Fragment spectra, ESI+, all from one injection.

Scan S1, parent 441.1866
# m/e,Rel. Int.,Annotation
277.111,894,
276.107,10000,C11H18NO7+ (loss of C9H11NO2)
275.078,256,
186.075,2546,C8H12NO4+
168.065,1536,C8H10NO3+
167.089,317,
166.086,3811,C9H12NO2+
144.066,1703,C6H10NO3+
139.060,529,
138.055,4067,C7H8NO2+
131.048,448,C9H7O+
127.040,244,
126.054,1042,C6H8NO2+
120.081,2659,C8H10N+
Interpretation: Ion C20H29N2O9+, likely [M+H]+ of C20H28N2O9; structure open. Eluted at 0.6 min.

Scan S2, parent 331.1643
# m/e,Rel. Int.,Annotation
167.089,1377,
166.086,10000,C9H12NO2+ (loss of C9H11NO2)
149.059,325,
131.049,332,
121.084,633,
120.081,6743,C8H10N+
Interpretation: Composition C18H23N2O4+; not identified further. Class: Carboxylic acids and derivatives. Eluted at 0.7 min.

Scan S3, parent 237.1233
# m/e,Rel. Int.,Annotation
237.124,2451,C12H17N2O3+ (precursor)
224.049,1602,
223.895,1144,
222.098,1078,
221.057,948,
213.922,980,
195.015,850,
192.100,751,
192.012,555,
190.088,1340,
182.048,1340,
176.116,686,
174.077,719,
167.078,1111,
162.093,555,
137.049,523,
134.097,654,
134.059,1046,C8H8NO+ (loss of C4H9NO2)
120.080,10000,C8H10N+ (loss of C4H7NO3)
105.068,980,
98.983,555,
88.039,784,C3H6NO2+ (loss of C9H11NO)
Interpretation: Composition C12H17N2O3+; not identified further. Eluted at 1.0 min.
Ranked candidates for C12H16N2O3 [M+H]+: beta-Ala-Phe, NCCC(=O)NC(Cc1ccccc1)C(=O)O 10%; none of these 90%

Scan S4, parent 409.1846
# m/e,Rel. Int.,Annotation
407.182,287,
399.996,277,
393.151,256,
378.250,426,
365.076,266,
358.110,256,
346.933,266,
339.220,287,
335.097,287,
334.047,287,
331.119,437,
274.022,309,
270.057,426,
267.935,256,
245.111,245,
236.091,341,
206.090,671,
205.097,7466,C11H13N2O2+
203.063,352,
198.086,298,
197.038,309,
189.075,1193,
188.070,10000,C11H10NO2+
174.104,330,
170.059,533,C11H8NO+
161.976,277,
159.091,660,C10H11N2+
157.047,341,
146.059,2407,C9H8NO+
144.088,298,
143.072,287,
142.064,533,C10H8N+
132.075,287,
130.066,277,
128.082,320,
116.058,287,
Interpretation: Composition C22H25N4O4+; not identified further. Class: Indoles and derivatives. Eluted at 1.4 min.

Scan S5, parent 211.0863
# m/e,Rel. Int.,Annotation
211.086,10000,C13H11N2O+ (precursor)
197.069,74,
196.063,790,C12H8N2O+•
184.097,67,
183.092,595,C12H11N2+ (loss of CO)
181.076,65,C12H9N2+ (loss of CH2O)
169.072,132,
168.068,1154,C11H8N2+•
167.061,60,
Interpretation: [M+H]+ of Pyocyanin (C13H10N2O); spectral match. c1ccc2n(C)c3ccccc3nc-2c1=O. Class: Organoheterocyclic compounds > Diazanaphthalenes. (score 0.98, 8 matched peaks). Eluted at 1.6 min.

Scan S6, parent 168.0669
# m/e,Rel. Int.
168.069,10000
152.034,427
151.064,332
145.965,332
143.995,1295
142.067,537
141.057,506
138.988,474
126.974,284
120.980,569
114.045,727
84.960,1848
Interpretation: No annotation. Eluted at 1.7 min.

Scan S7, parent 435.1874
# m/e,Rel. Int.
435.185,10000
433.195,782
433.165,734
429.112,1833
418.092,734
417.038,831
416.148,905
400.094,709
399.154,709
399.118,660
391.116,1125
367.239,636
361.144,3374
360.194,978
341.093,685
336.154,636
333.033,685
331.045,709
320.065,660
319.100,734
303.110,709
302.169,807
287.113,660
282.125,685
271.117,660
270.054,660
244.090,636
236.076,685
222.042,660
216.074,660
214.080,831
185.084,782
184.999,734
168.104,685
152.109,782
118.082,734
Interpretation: Unknown. Eluted at 1.9 min.

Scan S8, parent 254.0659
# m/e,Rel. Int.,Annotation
254.067,1528,C11H12NO6+ (precursor)
243.085,542,
239.143,1199,
237.105,812,
237.054,1992,
236.054,10000,C11H10NO5+ (loss of H2O)
211.069,1219,
210.107,1566,
208.094,638,
208.059,3906,C10H10NO4+ (loss of CH2O2)
199.017,580,
194.045,716,C9H8NO4+ (loss of C2H4O2)
193.063,522,
192.154,580,
192.107,677,
191.066,638,
190.050,1528,C10H8NO3+ (loss of CH2O2 + H2O)
181.046,522,
176.068,580,
176.029,812,
169.057,522,
163.129,716,
163.077,1199,
162.055,870,C9H8NO2+ (loss of C2H4O4)
158.114,735,
151.151,561,
146.060,1721,C9H8NO+ (loss of C2H4O5)
140.035,754,
137.108,600,
136.078,542,
136.055,754,
131.067,735,
122.041,851,
121.088,793,
108.043,657,
102.056,716,
Interpretation: Composition C11H12NO6+; not identified further. Eluted at 2.1 min.
Ranked candidates for C11H11NO6 [M+H]+: 2-amino-3,4-bis(carboxymethyl)benzoic acid, Nc1c(C(=O)O)ccc(CC(=O)O)c1CC(=O)O 7%; N-Pyruvoyl-5-methoxy-3-hydroxyanthranilate, COc1cc(O)c(NC(=O)C(C)=O)c(C(=O)O)c1 3%; none of these 90%

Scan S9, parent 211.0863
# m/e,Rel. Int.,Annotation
211.086,10000,C13H11N2O+ (precursor)
197.065,294,
196.062,1116,C12H8N2O+•
184.096,166,
183.092,983,C12H11N2+ (loss of CO)
181.075,69,C12H9N2+ (loss of CH2O)
169.072,252,
168.068,1437,C11H8N2+•
Interpretation: [M+H]+, C13H10N2O, Cn1c2cccc(=O)c-2nc2ccccc21, Pyocyanin [level 2]. (Diazanaphthalenes). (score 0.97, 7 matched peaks). Eluted at 2.4 min.

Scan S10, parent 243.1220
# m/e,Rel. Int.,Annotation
243.124,301,C12H19O5+ (precursor)
235.127,246,
227.124,568,
226.120,1409,C12H18O4+•
225.113,4753,
209.126,274,
207.103,2449,
198.092,321,
197.118,451,
189.087,1204,
188.799,260,
180.110,623,
179.106,10000,C11H15O2+ (loss of CH2O2 + H2O)
179.063,267,
167.110,479,
166.094,930,
165.090,6445,C10H13O2+ (loss of C2H6O3)
165.064,568,
162.098,335,
161.095,2996,
159.050,328,
157.058,253,
151.112,465,C10H15O+ (loss of C2H4O4)
148.049,363,
147.081,602,C10H11O+ (loss of C2H8O4)
138.102,315,
137.095,2996,C9H13O+ (loss of C3H6O4)
134.100,383,
133.102,1785,
125.060,595,C7H9O2+ (loss of C5H10O3)
120.090,1272,
119.085,7300,C9H11+ (loss of C3H8O5)
117.067,363,
105.068,397,
100.080,301,
93.070,321,
Interpretation: Ion C12H19O5+, likely [M+H]+ of C12H18O5; structure open. Eluted at 2.7 min.
Ranked candidates for C12H18O5 [M+H]+: O=C(O)CCC12CCCCC1(O)OC(=O)CC2 10%; O=C(O)CCC1(CCC(=O)O)CCCCC1=O 9%; O=C(O)CCCCC1C(=O)CCC1CC(=O)O (in silico) 7%; CC1CCC(CC(=O)O)C(CCC(=O)O)C1=O 5%; 3-[3-(2-carboxyethyl)-2-oxocyclohexyl]propanoic acid, O=C(O)CCC1CCCC(CCC(=O)O)C1=O 4%; none of these 65%

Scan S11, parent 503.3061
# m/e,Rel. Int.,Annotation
503.306,8682,C22H47O12+ (precursor)
489.245,333,
488.243,997,
487.240,5430,
460.277,282,
459.277,807,
442.234,320,
441.234,1760,C19H37O11+ (loss of C3H10O)
415.254,509,C18H39O10+ (loss of C4H8O2)
367.199,478,
353.221,364,
327.203,616,
323.169,508,
309.191,800,C14H29O7+ (loss of C8H18O5)
283.175,580,C12H27O7+
279.143,951,
265.164,1116,C12H25O6+
239.148,338,
235.119,1544,
221.138,1937,C10H21O5+
207.121,571,C9H19O5+
191.091,1520,C8H15O5+
178.117,949,
177.111,6685,C8H17O4+
175.097,655,C8H15O4+
147.103,311,
147.065,1719,C6H11O4+
134.089,533,
133.085,10000,C6H13O3+
131.071,589,C6H11O3+
104.041,298,
103.074,395,
103.039,5713,C4H7O3+
90.062,356,
89.059,5894,C4H9O2+
87.044,740,C4H7O2+
Interpretation: Composition C22H47O12+; not identified further. Class: Organooxygen compounds. Eluted at 2.8 min.

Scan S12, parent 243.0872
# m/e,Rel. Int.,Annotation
243.088,10000,C12H11N4O2+ (precursor)
225.080,85,
224.127,53,
217.081,145,
216.077,1465,C11H10N3O2+ (loss of HCN)
201.080,76,
200.082,364,
199.066,148,
198.066,1650,C11H8N3O+ (loss of CH3NO)
190.098,160,
173.090,219,
172.087,2036,C10H10N3+ (loss of C2HNO2)
170.071,491,C10H8N3+ (loss of C2H3NO2)
157.064,99,
145.075,334,C9H9N2+ (loss of C3H2N2O2)
144.061,82,
131.070,76,
118.063,75,
Interpretation: Level 2: lumichrome | C12H10N4O2 | [M+H]+ | c1(=O)[nH]c(=O)c2nc3cc(C)c(C)cc3nc2[nH]1. Class: Organoheterocyclic compounds / Pteridines and derivatives. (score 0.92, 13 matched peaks). Eluted at 3.1 min.

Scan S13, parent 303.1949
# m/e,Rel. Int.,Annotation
303.196,6226,C19H27O3+ (precursor)
286.187,3926,
285.185,10000,C19H25O2+ (loss of H2O)
267.172,1504,
258.158,1083,
257.195,902,
257.148,1354,
240.178,797,
239.183,4075,
239.157,1188,
221.132,917,C17H17+ (loss of C2H10O3)
212.150,1128,
211.147,3564,C16H19+ (loss of C3H8O3)
203.104,767,
197.127,872,
189.092,782,
185.135,2015,
185.088,812,
183.117,1083,C14H15+ (loss of C5H12O3)
182.080,797,
177.093,933,
171.115,1519,C13H15+ (loss of C6H12O3)
166.084,767,
159.117,1534,C12H15+ (loss of C7H12O3)
157.103,1534,
147.115,752,
145.099,1804,
143.085,1068,C11H11+ (loss of C8H16O3)
142.077,977,
131.084,3293,C10H11+ (loss of C9H16O3)
123.077,767,
119.085,2737,C9H11+ (loss of C10H16O3)
117.071,1399,
109.101,1143,C8H13+ (loss of C11H14O3)
107.085,872,C8H11+ (loss of C11H16O3)
105.071,1699,C8H9+ (loss of C11H18O3)
Interpretation: Composition C19H27O3+; not identified further. Eluted at 3.2 min.

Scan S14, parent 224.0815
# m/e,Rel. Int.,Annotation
224.081,4932,C13H10N3O+ (precursor)
208.059,1575,
207.055,10000,C13H7N2O+ (loss of NH3)
197.072,578,
181.076,388,
180.063,1239,
179.060,7314,C12H7N2+ (loss of CH3NO)
152.051,248,
Interpretation: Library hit: phenazine-1-carboxamide; C13H9N3O; [M+H]+; NC(=O)c1cccc2nc3ccccc3nc12. Compound class: Diazanaphthalenes. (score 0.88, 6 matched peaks). Eluted at 3.5 min.

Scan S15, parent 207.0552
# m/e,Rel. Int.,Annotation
207.055,9053,C13H7N2O+ (precursor)
197.071,773,
180.063,1604,
179.060,10000,C12H7N2+ (loss of CO)
171.056,267,
170.061,309,
153.047,266,
152.049,478,C11H6N+ (loss of C2HNO)
Interpretation: Composition C13H7N2O+; not identified further. Eluted at 3.5 min.

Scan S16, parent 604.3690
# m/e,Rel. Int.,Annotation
602.356,1871,
602.198,885,
601.858,1791,
601.293,1086,
601.179,966,
591.470,885,
555.330,1006,
537.323,1006,
537.256,905,
525.329,2274,C28H47NO8+•
383.174,1026,
359.156,1187,C16H25NO8+•
358.149,905,C16H24NO8+
316.178,845,
310.201,805,C17H28NO4+
265.165,2314,C12H25O6+
263.104,845,
248.089,865,
243.158,2354,C13H23O4+
237.076,2455,C12H13O5+
221.144,3179,
199.124,2556,
177.113,4810,
175.095,1428,C8H15O4+
155.102,1670,
155.069,805,C8H11O3+
146.091,1187,
143.089,805,
134.091,1348,
133.085,10000,C6H13O3+
130.070,925,
129.087,1348,
124.080,1187,
103.039,1710,C4H7O3+
89.059,6479,C4H9O2+
87.043,1167,C4H7O2+
Interpretation: Composition C30H54NO11+; not identified further. Eluted at 3.6 min.

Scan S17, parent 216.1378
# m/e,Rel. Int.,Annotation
216.138,10000,C14H18NO+ (precursor)
209.130,94,
208.062,99,
201.059,68,
200.058,782,
199.019,71,
179.090,68,
173.081,204,
172.070,89,
170.158,71,
169.143,55,
168.938,89,
167.020,52,
160.069,139,
159.068,1556,C10H9NO+•
156.112,99,
155.060,78,
151.112,175,C10H15O+ (loss of C4H3N)
146.064,81,
145.052,99,
132.040,63,
130.063,123,
129.068,68,
120.039,63,
118.050,71,
117.059,89,
114.097,86,
109.103,58,
Interpretation: Ion C14H18NO+, likely [M+H]+ of C14H17NO; structure open. Class: Quinolines and derivatives. Eluted at 3.7 min.
Ranked candidates for C14H17NO [M+H]+: Pseudane V, CCCCCc1cc(=O)c2ccccc2[nH]1 34%; 2-isopentylquinoline-4-one, CC(C)CCc1cc(=O)c2ccccc2[nH]1 4%; none of these 62%

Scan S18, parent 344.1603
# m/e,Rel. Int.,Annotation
344.160,10000,C18H22N3O4+ (precursor)
342.213,150,
324.088,147,
316.162,159,
300.160,196,
299.158,132,
298.155,548,C17H20N3O2+ (loss of CH2O2)
282.159,385,C17H20N3O+ (loss of CH2O3)
280.144,156,
252.091,141,
242.088,226,
231.072,312,
229.086,162,
226.098,223,
215.079,737,
214.069,159,
213.058,226,
211.082,208,
205.062,398,
204.084,486,
203.081,4214,C11H11N2O2+ (loss of C7H11NO2)
189.068,132,
187.083,266,
187.050,217,C10H7N2O2+ (loss of C8H15NO2)
185.098,174,
185.069,260,
184.097,220,C9H14NO3+ (loss of C9H8N2O)
177.066,1025,C9H9N2O2+ (loss of C9H13NO2)
175.085,236,
161.070,1135,C9H9N2O+ (loss of C9H13NO3)
160.059,450,
159.055,1946,C9H7N2O+ (loss of C9H15NO3)
156.101,150,
138.092,398,
131.060,820,C8H7N2+
114.090,214,
Interpretation: Tentative composition C18H22N3O4+. Eluted at 3.8 min.

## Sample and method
Sample origin: Homo sapiens
Instrument: maXis
Study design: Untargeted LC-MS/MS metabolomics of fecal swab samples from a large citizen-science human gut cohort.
Run details: material: feces; extract: 90% ethanol, resuspended in 50% methanol
Data set: AmericanGut3K dataset
Accession: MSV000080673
